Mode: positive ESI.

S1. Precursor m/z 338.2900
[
89.0597|100
321.2634|41 "C17H37O5+"
133.0861|38
195.1231|34 "C8H19O5+"
71.0858|30 "C5H11+"
85.1012|18 "C6H13+"
91.0542|17 "C7H7+"
57.0703|13 "C4H9+"
177.1124|8
322.2667|8
]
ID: Ion C17H40NO5+, likely [M+NH4]+ of C17H36O5; structure open. Likely class: Organooxygen compounds. (p = 0.98). It comes off at 305 s.
Ranked candidates for C17H36O5 [M+NH4]+: 0.29 2-[2-[2-(2-nonoxyethoxy)ethoxy]ethoxy]ethanol, CCCCCCCCCOCCOCCOCCOCCO; 0.18 2-[2-[2-[2-(7-methyloctoxy)ethoxy]ethoxy]ethoxy]ethanol, CC(C)CCCCCCOCCOCCOCCOCCO; 0.09 2-[2-[2-[2-(6-methyloctoxy)ethoxy]ethoxy]ethoxy]ethanol, CCC(C)CCCCCOCCOCCOCCOCCO; 0.44 not listed

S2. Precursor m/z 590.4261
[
89.0598|100
133.0862|59
71.0858|34 "C5H11+"
121.0650|27 "C8H9O+"
180.1022|21 "C10H14NO2+"
291.2318|20 "C19H31O2+"
85.1013|19 "C6H13+"
57.0703|17 "C4H9+"
247.2057|16 "C17H27O+"
301.1548|16
]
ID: Composition C31H60NO9+; not identified further. Likely class: Phenol ethers. (p = 1.00). It comes off at 350 s.

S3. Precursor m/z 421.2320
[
421.2325|100 "C18H39NaO7P+ (precursor)"
146.9819|69 "C2H5NaO4P+"
321.1436|38 "C12H27NaO6P+"
221.0549|19 "C6H15NaO5P+"
203.0448|9 "C6H13NaO4P+"
322.1469|5
141.0888|3 "C6H14NaO2+"
]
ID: Composition C18H39NaO7P+; not identified further. Likely class: Organic phosphoric acids and derivatives. (p = 1.00). It comes off at 335 s.

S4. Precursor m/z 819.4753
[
421.2324|100 "C18H39NaO7P+"
146.9820|29
321.1436|20 "C12H27NaO6P+"
422.2358|19
221.0549|9 "C6H15NaO5P+"
203.0449|4
]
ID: Composition C36H78NaO14P2+; not identified further. Likely class: Organic phosphoric acids and derivatives. (p = 0.99). It comes off at 336 s.

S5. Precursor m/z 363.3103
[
89.0597|100
57.0704|50 "C4H9+"
133.0862|36
71.0858|32 "C5H11+"
149.0235|24
85.1012|23 "C6H13+"
90.9766|16
195.1232|16 "C8H19O5+"
150.0268|13
151.0967|8 "C6H15O4+"
]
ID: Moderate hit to 3,6,9,12-Tetraoxatetracosan-1-ol, CCCCCCCCCCCCOCCOCCOCCOCCO; C20H42O5 as [M+H]+. The formula is firmer than the structure. Chain isomers are possible. It comes off at 365 s.

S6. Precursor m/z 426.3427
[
89.0597|100 "C4H9O2+"
133.0861|46 "C6H13O3+"
71.0858|27 "C5H11+"
85.1012|27 "C6H13+"
57.0703|26 "C4H9+"
165.0912|20 "C10H13O2+"
115.0754|20 "C6H11O2+"
177.1120|15 "C8H17O4+"
149.0962|11 "C10H13O+"
283.1746|10 "C12H27O7+"
]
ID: Ion C21H48NO7+, likely [M+NH4]+ of C21H44O7; structure open. Likely class: Organooxygen compounds. (p = 0.93). It comes off at 305 s.
Ranked candidates for C21H44O7 [M+NH4]+: 0.30 CCCCCCCCCOCCOCCOCCOCCOCCOCCO; 0.70 not listed

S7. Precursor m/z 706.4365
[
299.2215|100 "C17H31O4+"
111.0441|89 "C6H7O2+"
187.0967|73 "C9H15O4+"
245.1383|69 "C12H21O5+"
129.0548|36 "C6H9O3+"
169.0860|30 "C9H13O3+"
101.0597|27 "C5H9O2+"
373.1854|24 "C18H29O8+"
300.2249|17
227.1277|16 "C12H19O4+"
]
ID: Ion C35H64NO13+, likely [M+NH4]+ of C35H60O13; structure open. (p = 0.93). It comes off at 378 s.

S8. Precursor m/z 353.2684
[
335.2580|100 "C21H35O3+"
317.2475|85 "C21H33O2+"
165.1275|72 "C11H17O+"
71.0858|32 "C5H11+"
81.0700|28 "C6H9+"
95.0855|26 "C7H11+"
289.2526|24 "C20H33O+"
318.2508|24
209.1901|22 "C14H25O+"
99.0804|21 "C6H11O+"
]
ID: Ion C21H37O4+, likely [M+H]+ of C21H36O4; structure open. (p = 0.92). It comes off at 346 s.

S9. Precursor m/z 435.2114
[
321.1436|100 "C12H27NaO6P+"
115.0755|41 "C6H11O2+"
146.9819|39 "C2H5NaO4P+"
322.1470|14
221.0549|13 "C6H15NaO5P+"
203.0447|8 "C6H13NaO4P+"
435.2119|4 "C18H37NaO8P+ (precursor)"
]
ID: Ion C18H37NaO8P+, likely [M+Na]+ of C18H37O8P; structure open. Likely class: Organic phosphoric acids and derivatives. (p = 0.98). It comes off at 319 s.
Ranked candidates for C18H37O8P [M+Na]+: 0.11 bis(2-butoxyethyl) 2-(4-oxobutoxy)ethyl phosphate, CCCCOCCOP(=O)(OCCOCCCC)OCCOCCCC=O; 0.08 CCCCOCCOP(=O)(OCCOCCCC)OCCOC(=O)CCC (in silico); 0.03 CCCCOCCOP(=O)(OCCOCCCC)OCCOC(=O)C(C)C (in silico); 0.78 not listed

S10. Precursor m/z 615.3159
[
202.0842|100 "C10H13NNaO2+"
315.1678|88
327.1677|30
148.0734|26 "C7H11NNaO+"
89.0597|15
203.0878|13
87.0441|12 "C4H7O2+"
311.1365|12
316.1712|12
133.0861|7
]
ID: Ion C33H44N4NaO6+, likely [M+Na]+ of C33H44N4O6; structure open. Likely class: Tetrapyrroles and derivatives. (p = 0.96). It comes off at 339 s.
Ranked candidates for C33H44N4O6 [M+Na]+: 0.14 C=CC1=C(C)C(Cc2[nH]c(CC3=C(CCC(=O)O)C(C)C(=CC4NC(=O)C(C)C4CC)N3)c(CCC(=O)O)c2C)NC1=O; 0.86 not listed

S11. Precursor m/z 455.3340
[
455.3341|100 "C24H48NaO6+ (precursor)"
115.0367|57 "C3H8NaO3+"
90.9766|7
87.0442|6 "C4H7O2+"
91.8923|3
81.0700|3 "C6H9+"
93.0700|3 "C7H9+"
89.0598|3
346.2391|3
363.2876|3 "C21H40NaO3+"
]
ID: Ion C24H48NaO6+, likely [M+Na]+ of C24H48O6; structure open. Likely class: Fatty Acyls. (p = 0.93). It comes off at 358 s.

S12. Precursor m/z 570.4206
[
89.0597|100 "C4H9O2+"
133.0861|54 "C6H13O3+"
71.0858|37 "C5H11+"
57.0703|36 "C4H9+"
103.0389|30 "C4H7O3+"
85.1013|28 "C6H13+"
87.0441|17 "C4H7O2+"
177.1124|10 "C8H17O4+"
95.0857|10 "C7H11+"
91.8916|9
]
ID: Ion C28H60NO10+, likely [M+NH4]+ of C28H56O10; structure open. Likely class: Carboxylic acids and derivatives. (p = 0.95). It comes off at 362 s.
Ranked candidates for C28H56O10 [M+NH4]+: 0.30 CCCCCCCCCCCCOCCOCCOCCOCCOCCOCCOCCOCC(=O)O; 0.10 CCCCCCCCOCCOCCOCCOCCOCCOCCOCCOCC(=O)OC(C)(C)C; 0.04 CCCCCCCCCCCCOCCOCCOC(=O)COCCOCCOCCOCCOCCO (in silico); 0.56 not listed

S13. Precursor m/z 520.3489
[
299.2216|100 "C17H31O4+"
245.1383|97 "C12H21O5+"
111.0442|72 "C6H7O2+"
187.0968|48 "C9H15O4+"
129.0548|34 "C6H9O3+"
101.0598|27 "C5H9O2+"
169.0860|21 "C9H13O3+"
300.2251|19
485.3105|14 "C26H45O8+"
373.1855|13
]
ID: Ion C26H50NO9+, likely [M+NH4]+ of C26H46O9; structure open. (p = 0.98). It comes off at 358 s.

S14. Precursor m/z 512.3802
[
89.0597|100 "C4H9O2+"
133.0862|62 "C6H13O3+"
57.0704|49 "C4H9+"
71.0858|37 "C5H11+"
103.0391|34 "C4H7O3+"
85.1012|27 "C6H13+"
431.2250|15
59.0496|13 "C3H7O+"
109.1013|11 "C8H13+"
81.0701|10 "C6H9+"
]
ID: Ion C25H54NO9+, likely [M+NH4]+ of C25H50O9; structure open. Likely class: Carboxylic acids and derivatives. (p = 0.92). It comes off at 345 s.

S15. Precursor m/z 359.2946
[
163.0754|100 "C10H11O2+"
105.0336|34 "C7H5O+"
164.0788|6
90.9766|6
116.0530|6
91.0541|5 "C7H7+"
119.0855|5 "C9H11+"
149.1327|5 "C11H17+"
95.0855|5 "C7H11+"
324.3639|5
]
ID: Composition C24H39O2+; not identified further. (p = 0.98). It comes off at 341 s.
Ranked candidates for C24H38O2 [M+H]+: 0.45 1-Phenyloctadecane-1,3-dione, CCCCCCCCCCCCCCCC(=O)CC(=O)c1ccccc1; 0.04 [(E)-heptadec-1-enyl] benzoate, CCCCCCCCCCCCCCCC=COC(=O)c1ccccc1; 0.51 not listed

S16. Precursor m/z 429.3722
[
149.0962|100 "C10H13O+"
189.1276|67 "C13H17O+"
115.0755|18 "C6H11O2+"
190.1309|11
175.1120|10 "C12H15O+"
150.0995|10
90.9766|8
203.1431|7 "C14H19O+"
226.9515|5
95.0855|4 "C7H11+"
]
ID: Composition C29H49O2+; not identified further. Likely class: Prenol lipids. (p = 1.00). It comes off at 320 s.

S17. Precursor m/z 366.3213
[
89.0597|100
85.0649|71 "C5H9O+"
133.0862|38
195.1231|34 "C8H19O5+"
57.0704|33 "C4H9+"
349.2948|29 "C19H41O5+"
71.0858|21 "C5H11+"
85.1013|18 "C6H13+"
177.1124|7
149.0235|6
]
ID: Ion C19H44NO5+, likely [M+NH4]+ of C19H40O5; structure open. Likely class: Organooxygen compounds. (p = 0.98). It comes off at 346 s.
Ranked candidates for C19H40O5 [M+NH4]+: 0.50 2-[2-[2-(2-undecoxyethoxy)ethoxy]ethoxy]ethanol, CCCCCCCCCCCOCCOCCOCCOCCO; 0.04 2-[2-[2-[2-(9-methyldecoxy)ethoxy]ethoxy]ethoxy]ethanol, CC(C)CCCCCCCCOCCOCCOCCOCCO; 0.46 not listed

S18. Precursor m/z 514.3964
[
89.0597|100 "C4H9O2+"
133.0861|46 "C6H13O3+"
71.0858|38 "C5H11+"
85.1012|21 "C6H13+"
57.0703|19 "C4H9+"
177.1123|12 "C8H17O4+"
81.0700|10 "C6H9+"
87.0441|8 "C4H7O2+"
73.0651|8 "C4H9O+"
69.0702|7 "C5H9+"
]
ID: Ion C25H56NO9+, likely [M+NH4]+ of C25H52O9; structure open. Likely class: Organooxygen compounds. (p = 0.92). It comes off at 304 s.
Ranked candidates for C25H52O9 [M+NH4]+: 0.46 CCCCCCCCCOCCOCCOCCOCCOCCOCCOCCOCCO; 0.03 CC(C)CCCCCCOCCOCCOCCOCCOCCOCCOCCOCCO (in silico); 0.51 not listed

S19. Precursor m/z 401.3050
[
149.0962|100 "C10H13O+"
189.1277|16 "C13H17O+"
150.0996|10
401.3055|6 "C26H41O3+ (precursor)"
95.0856|3
175.1122|3
203.1434|3
]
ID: Composition C26H41O3+; not identified further. (p = 0.94). It comes off at 330 s.

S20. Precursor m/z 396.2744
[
149.0235|100 "C8H5O3+"
57.0703|37 "C4H9+"
97.1012|20 "C7H13+"
337.1823|11
150.0268|9
265.1434|8 "C15H21O4+"
55.0547|7 "C4H7+"
167.0339|4 "C8H7O4+"
115.1119|4 "C7H15O+"
355.1930|3
]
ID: Ion C22H38NO5+, likely [M+NH4]+ of C22H34O5; structure open. Likely class: Benzene and substituted derivatives. (p = 0.98). It comes off at 355 s.

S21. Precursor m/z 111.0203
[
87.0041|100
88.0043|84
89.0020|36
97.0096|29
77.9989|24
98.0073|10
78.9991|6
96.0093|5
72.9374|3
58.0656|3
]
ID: Unknown. It comes off at 371 s.

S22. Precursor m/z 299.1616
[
57.0703|100 "C4H9+ from *CCCC"
199.0733|93 "C6H16O5P+ from *OP(=O)(O)OCCOCCCC"
101.0961|54 "C6H13O+ from *CCOCCCC"
55.0547|48 "C4H7+"
83.0856|39 "C6H11+"
299.1615|27 "C12H28O6P+ (precursor)"
98.9841|19 "H4O4P+"
143.0106|19 "C2H8O5P+"
59.0496|9 "C3H7O+"
200.0766|7
]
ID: C12H27O6P, seen as [M+H]+. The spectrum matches Bis(2-butoxyethyl) hydrogen phosphate, C(COCCCC)OP(=O)(O)OCCOCCCC (MSI level 2). It comes off at 335 s.

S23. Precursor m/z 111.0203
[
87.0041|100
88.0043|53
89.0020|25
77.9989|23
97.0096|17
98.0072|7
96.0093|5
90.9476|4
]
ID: Not annotated. It comes off at 359 s.

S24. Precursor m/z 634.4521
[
89.0597|100 "C4H9O2+ from *CCOCCO"
133.0862|55 "C6H13O3+ from *CCOCCOCCO"
71.0858|35 "C5H11+ from *CCCCC"
291.2319|23 "C19H31O2+ from *CCOCCOc1ccc(CCCCCCCCC)cc1"
87.0441|19 "C4H7O2+"
247.2055|18 "C17H27O+ from *CCOc1ccc(CCCCCCCCC)cc1"
121.0649|17 "C8H9O+"
85.1014|15 "C6H13+ from *CCCCCC"
57.0704|13 "C4H9+ from *CCCC"
90.9768|11
]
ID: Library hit: Nonoxynol-9; C33H60O10; [M+NH4]+; O(CCOCCOCCO)CCOCCOCCOCCOCCOCCOc1ccc(CCCCCCCCC)cc1. Compound class: Phenol ethers. It comes off at 350 s.

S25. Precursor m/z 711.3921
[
111.0441|100 "C6H7O2+"
227.0890|56 "C9H16NaO5+"
413.1781|49 "C18H30NaO9+"
187.0968|40 "C9H15O4+"
101.0597|34 "C5H9O2+"
129.0548|32 "C6H9O3+"
281.1719|27 "C14H26NaO4+"
169.0858|26 "C9H13O3+"
467.2616|26 "C23H40NaO8+"
267.1199|23 "C12H20NaO5+"
]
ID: Ion C35H60NaO13+, likely [M+Na]+ of C35H60O13; structure open. (p = 0.91). It comes off at 378 s.

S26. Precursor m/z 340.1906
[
112.0758|100 "C6H10NO+"
340.1906|96 "C21H26NO3+ (precursor)"
131.0493|61 "C9H7O+"
179.1305|49 "C11H17NO+•"
161.0597|42 "C10H9O2+"
90.9766|40
69.0701|18 "C5H9+"
86.0965|16 "C5H12N+"
84.0809|15 "C5H10N+"
138.0916|14 "C8H12NO+"
]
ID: Composition C21H26NO3+; not identified further. Likely class: Benzodioxoles. (p = 0.99). It comes off at 325 s.

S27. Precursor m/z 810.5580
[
89.0597|100 "C4H9O2+"
133.0862|52 "C6H13O3+"
87.0441|30 "C4H7O2+"
71.0858|21 "C5H11+"
85.1012|17 "C6H13+"
57.0704|13 "C4H9+"
247.2056|12 "C17H27O+"
291.2322|10 "C19H31O2+"
121.0649|9 "C8H9O+"
147.0806|8 "C10H11O+"
]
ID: Ion C41H80NO14+, likely [M+NH4]+ of C41H76O14; structure open. Likely class: Phenol ethers. (p = 0.96). It comes off at 343 s.
Ranked candidates for C41H76O14 [M+NH4]+: 0.44 CCCCCCCCCc1ccc(OCCOCCOCCOCCOCCOCCOCCOCCOCCOCCOCCOCCOCCO)cc1; 0.04 CCCCCC(C)(CC)c1ccc(OCCOCCOCCOCCOCCOCCOCCOCCOCCOCCOCCOCCOCCO)cc1; 0.04 CCCCCCC(C)(C)c1ccc(OCCOCCOCCOCCOCCOCCOCCOCCOCCOCCOCCOCCOCCO)cc1; 0.03 CCC(C)CCC(CC)c1ccc(OCCOCCOCCOCCOCCOCCOCCOCCOCCOCCOCCOCCOCCO)cc1; 0.45 not listed

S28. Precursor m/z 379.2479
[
57.0703|100 "C4H9+"
149.0235|100 "C8H5O3+"
99.0805|64 "C6H11O+"
97.1012|59 "C7H13+"
55.0547|20 "C4H7+"
89.0598|12
115.1119|10 "C7H15O+"
69.0702|9 "C5H9+"
150.0269|8
133.0862|6
]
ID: Ion C22H35O5+, likely [M+H]+ of C22H34O5; structure open. Likely class: Benzene and substituted derivatives. (p = 0.97). It comes off at 351 s.

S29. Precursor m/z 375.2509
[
149.0961|100 "C10H13O+"
375.2502|66 "C21H36NaO4+ (precursor)"
150.0996|50
149.0234|34
111.0804|27 "C7H11O+"
57.0703|24 "C4H9+"
97.0649|12 "C6H9O+"
91.8907|11
95.0856|10 "C7H11+"
99.0440|9 "C5H7O2+"
]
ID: Ion C21H36NaO4+, likely [M+Na]+ of C21H36O4; structure open. Likely class: Phenol ethers. This ion alone may not settle the call. (p = 0.92). It comes off at 356 s.

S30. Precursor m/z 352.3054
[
89.0597|100
133.0861|35
195.1230|28 "C8H19O5+"
335.2790|26 "C18H39O5+"
85.1012|23 "C6H13+"
71.0858|23 "C5H11+"
57.0703|20 "C4H9+"
177.1122|7
336.2823|6
107.0703|5 "C4H11O3+"
]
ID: Ion C18H42NO5+, likely [M+NH4]+ of C18H38O5; structure open. Likely class: Organooxygen compounds. (p = 0.97). It comes off at 324 s.
Ranked candidates for C18H38O5 [M+NH4]+: 0.37 2-[2-[2-(2-decoxyethoxy)ethoxy]ethoxy]ethanol, CCCCCCCCCCOCCOCCOCCOCCO; 0.05 2-[2-[2-[2-(8-methylnonoxy)ethoxy]ethoxy]ethoxy]ethanol, CC(C)CCCCCCCOCCOCCOCCOCCO; 0.58 not listed

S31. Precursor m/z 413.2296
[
156.9897|100 "C2H6O6P+"
57.0703|89 "C4H9+"
213.0524|41 "C6H14O6P+"
138.9793|35 "C2H4O5P+"
83.0856|28 "C6H11+"
55.0547|28 "C4H7+"
313.1409|27 "C12H26O7P+"
101.0962|23 "C6H13O+"
98.9842|20 "H4O4P+"
89.0597|12 "C4H9O2+"
]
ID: Ion C18H38O8P+, likely [M+H]+ of C18H37O8P; structure open. (p = 0.90). It comes off at 334 s.
Ranked candidates for C18H37O8P [M+H]+: 0.17 CCCCOCCOP(=O)(OCCOCCCC)OCC(=O)OCCCC (in silico); 0.83 not listed

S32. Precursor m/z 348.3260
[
348.3259|100 "C23H42NO+ (precursor)"
91.0542|43 "C7H7+"
256.2634|28 "C16H34NO+"
240.2686|24 "C16H34N+"
58.0656|16 "C3H8N+"
257.2669|5
241.2717|4
90.9766|4
95.0855|3 "C7H11+"
92.0576|2
]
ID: Ion C23H42NO+, likely [M]+ of C23H42NO; structure open. Likely class: Benzene and substituted derivatives. (p = 0.90). It comes off at 310 s.
Ranked candidates for C23H42NO [M]+: 0.08 CCCCCCCCCCCCC(O)C[N+](C)(C)Cc1ccccc1 (in silico); 0.03 CC(O)CCCCCCCCCCCC[N+](C)(C)Cc1ccccc1 (in silico); 0.89 not listed

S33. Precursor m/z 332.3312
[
119.0857|100 "C9H11+"
332.3299|47 "C23H42N+ (precursor)"
296.3311|18
58.0656|17 "C3H8N+"
212.2376|15 "C14H30N+"
91.0542|14 "C7H7+"
136.1124|13 "C9H14N+"
120.0890|10
149.0601|5
69.0701|5 "C5H9+"
]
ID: Composition C23H42N+; not identified further. Likely class: Benzene and substituted derivatives. (p = 1.00). It comes off at 318 s.

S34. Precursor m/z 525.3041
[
525.3044|100 "C26H46NaO9+ (precursor)"
227.0890|74 "C9H16NaO5+"
111.0442|64 "C6H7O2+"
89.0597|58 "C4H9O2+"
267.1204|44 "C12H20NaO5+"
133.0861|39 "C6H13O3+"
281.1722|31 "C14H26NaO4+"
71.0858|31 "C5H11+"
57.0703|31 "C4H9+"
299.2215|24 "C17H31O4+"
]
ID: Ion C26H46NaO9+, likely [M+Na]+ of C26H46O9; structure open. This ion alone may not settle the call. (p = 0.92). It comes off at 357 s.

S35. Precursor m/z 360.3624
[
360.3624|100 "C25H46N+ (precursor)"
91.0542|55 "C7H7+"
149.0235|39
268.2998|27 "C18H38N+"
58.0656|24 "C3H8N+"
97.1012|14 "C7H13+"
57.0703|9 "C4H9+"
55.0547|6 "C4H7+"
269.3033|5
92.0575|4
]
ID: [M]+ of C25H46N: Cetalkonium, CCCCCCCCCCCCCCCC[N+](C)(C)Cc1ccccc1, or an isomer much like it. Likely class: Benzene and substituted derivatives. (p = 0.91). It comes off at 355 s.
Ranked candidates for C25H46N [M]+: 0.91 Cetalkonium, CCCCCCCCCCCCCCCC[N+](C)(C)Cc1ccccc1; 0.09 not listed

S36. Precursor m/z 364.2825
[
85.0649|100 "C5H9O+"
149.0236|41
57.0703|40 "C4H9+"
99.0805|30 "C6H11O+"
71.0858|24 "C5H11+"
241.2162|17 "C15H29O2+"
90.9767|17
89.0597|15
55.0548|9 "C4H7+"
85.1013|7 "C6H13+"
]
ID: Composition C20H39NNaO3+; not identified further. This ion alone may not settle the call. (p = 0.94). It comes off at 349 s.

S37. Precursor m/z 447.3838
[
189.1277|100 "C13H17O+"
149.0961|94 "C10H13O+"
149.0364|39
273.2217|21 "C19H29O+"
90.9766|20
203.1436|18 "C14H19O+"
95.0857|15 "C7H11+"
175.1120|14 "C12H15O+"
83.0857|14 "C6H11+"
165.0912|13 "C10H13O2+"
]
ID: Ion C29H51O3+, likely [M+H]+ of C29H50O3; structure open. Likely class: Prenol lipids. (p = 0.91). It comes off at 330 s.
Ranked candidates for C29H50O3 [M+H]+: 0.07 13-hydroxy-alpha-tocopherol, Cc1c(C)c2c(c(C)c1O)CCC(C)(CCCC(C)CCCC(C)CCCC(C)CO)O2; 0.05 Cc1c(C)c2c(c(C)c1O)CCC(C)(CCCC(C)CCCC(C)CCCC(C)(C)O)O2; 0.03 Tocopherylquinone, CC1=C(C)C(=O)C(CCC(C)(O)CCCC(C)CCCC(C)CCCC(C)C)=C(C)C1=O; 0.85 not listed

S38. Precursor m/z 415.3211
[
415.3213|100 "C27H43O3+ (precursor)"
119.0857|24 "C9H11+"
397.3099|21 "C27H41O2+"
109.1013|20 "C8H13+"
127.1119|18 "C8H15O+"
175.1483|18 "C13H19+"
81.0700|14 "C6H9+"
161.0961|14
135.1170|13 "C10H15+"
95.0855|13 "C7H11+"
]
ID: Level 3: related to the [M+H-H2O]+ ion of 24-oxocholesterol (LMST01010133), CC(C)C(=O)CCC(C)C1CCC2C3CC=C4CC(O)CCC4(C)C3CCC12C, with +O2 (+31.9898 Da). Ion formula C27H43O3+. The formula is firmer than the structure. It comes off at 325 s.

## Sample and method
Species: Homo sapiens
Acquired on: Q Exactive
Preparation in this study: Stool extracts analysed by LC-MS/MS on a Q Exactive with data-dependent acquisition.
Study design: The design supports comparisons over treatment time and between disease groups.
Run details: clinical group: inflammatory bowel disease; time: week 6; material: feces
Study: Untargeted Metabolomics Samples UCSD
